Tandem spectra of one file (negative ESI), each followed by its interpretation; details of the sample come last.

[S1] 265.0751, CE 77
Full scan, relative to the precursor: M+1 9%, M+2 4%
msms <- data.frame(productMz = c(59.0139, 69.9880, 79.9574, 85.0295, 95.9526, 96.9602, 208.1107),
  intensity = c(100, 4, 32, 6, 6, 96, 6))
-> Best ion formula, uncertain: C10H17O6S-. Estimated probability 0.72. Observed at 0.9 min.
Peak formulas, by exact mass: 59.0139 C2H3O2-; 85.0295 C4H5O2-; 96.9602 HO4S-

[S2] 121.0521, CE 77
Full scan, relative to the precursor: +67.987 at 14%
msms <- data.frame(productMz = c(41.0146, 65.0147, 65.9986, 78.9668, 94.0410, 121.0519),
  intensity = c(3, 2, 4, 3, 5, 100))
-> Likely formula C5H6N4 ([M-H]-, ion C5H5N4-). Estimated probability 0.91. Observed at 1.3 min.
Peak formulas, by exact mass: 65.0147 C3HN2- loss of C2H4N2; 94.0410 C4H4N3- loss of HCN; 121.0519 precursor

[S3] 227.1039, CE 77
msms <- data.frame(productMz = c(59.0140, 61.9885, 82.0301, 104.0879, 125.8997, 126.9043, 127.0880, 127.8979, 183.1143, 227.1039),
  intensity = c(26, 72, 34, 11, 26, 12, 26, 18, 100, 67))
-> The ion is C10H15N2O4-. Estimated probability 0.99. Observed at 5.0 min.
Peak formulas, by exact mass: 59.0140 C2H3O2-; 82.0301 C4H4NO-; 127.0880 C6H11N2O-; 183.1143 C9H15N2O2- loss of CO2; 227.1039 precursor

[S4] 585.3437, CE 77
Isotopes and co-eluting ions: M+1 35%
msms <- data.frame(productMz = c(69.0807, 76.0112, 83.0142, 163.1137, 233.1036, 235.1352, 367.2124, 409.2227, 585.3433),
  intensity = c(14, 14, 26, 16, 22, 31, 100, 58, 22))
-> C34H50O8, [M-H]-, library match (level 2). SMILES CC(C)(C)c1cc(CCC(=O)OCCOCCOCCOC(=O)CCc2cc(C)c(O)c(C(C)(C)C)c2)cc(C)c1O. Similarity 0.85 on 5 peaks. Observed at 8.2 min.
Peak formulas, by exact mass: 163.1137 C11H15O-; 233.1036 C10H17O6-; 367.2124 C20H31O6-; 409.2227 C22H33O7-; 585.3433 precursor

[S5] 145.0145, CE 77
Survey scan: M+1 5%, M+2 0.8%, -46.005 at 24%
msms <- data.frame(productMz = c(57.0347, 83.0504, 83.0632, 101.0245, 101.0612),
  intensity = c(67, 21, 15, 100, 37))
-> The ion is C5H5O5-. Estimated probability 1.00. Observed at 12.1 min.
Peak formulas, by exact mass: 57.0347 C3H5O- loss of C2O4; 101.0245 C4H5O3- loss of CO2

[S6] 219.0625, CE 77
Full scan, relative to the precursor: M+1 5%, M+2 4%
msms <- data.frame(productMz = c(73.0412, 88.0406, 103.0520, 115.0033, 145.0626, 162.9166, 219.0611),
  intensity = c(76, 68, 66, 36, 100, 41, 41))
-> The ion is C7H11N2O6-. Estimated probability 1.00. Observed at 12.9 min.
Peak formulas, by exact mass: 73.0412 C2H5N2O-; 88.0406 C3H6NO2-; 103.0520 C3H7N2O2-; 115.0033 C4H3O4-; 145.0626 C5H9N2O3- loss of C2H2O3; 219.0611 precursor

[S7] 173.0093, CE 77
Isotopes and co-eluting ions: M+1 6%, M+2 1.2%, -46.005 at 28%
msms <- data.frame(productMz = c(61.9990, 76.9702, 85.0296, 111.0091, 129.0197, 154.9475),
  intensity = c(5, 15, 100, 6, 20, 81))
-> The ion is C6H5O6-. Likely class: Carboxylic acids and derivatives. Estimated probability 1.00. Observed at 13.1 min.
Peak formulas, by exact mass: 85.0296 C4H5O2- loss of C2O4; 111.0091 C5H3O3- loss of CH2O3; 129.0197 C5H5O4- loss of CO2

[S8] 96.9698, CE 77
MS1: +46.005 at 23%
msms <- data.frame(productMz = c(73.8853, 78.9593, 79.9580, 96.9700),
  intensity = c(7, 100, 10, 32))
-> The ion is CH2ClO3-. Estimated probability 0.91. Observed at 14.5 min.
Structure candidates for CH3ClO3 [M-H]-, most likely first: chloromethanetriol, OC(O)(O)Cl 0.28; not listed 0.72
Peak formulas, by exact mass: 78.9593 CClO2- loss of H2O; 96.9700 precursor

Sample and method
Acquired on: Thermo Orbitrap Exploris 240
Run type: pooled QC
Run details: material: Bacterial cells
Project: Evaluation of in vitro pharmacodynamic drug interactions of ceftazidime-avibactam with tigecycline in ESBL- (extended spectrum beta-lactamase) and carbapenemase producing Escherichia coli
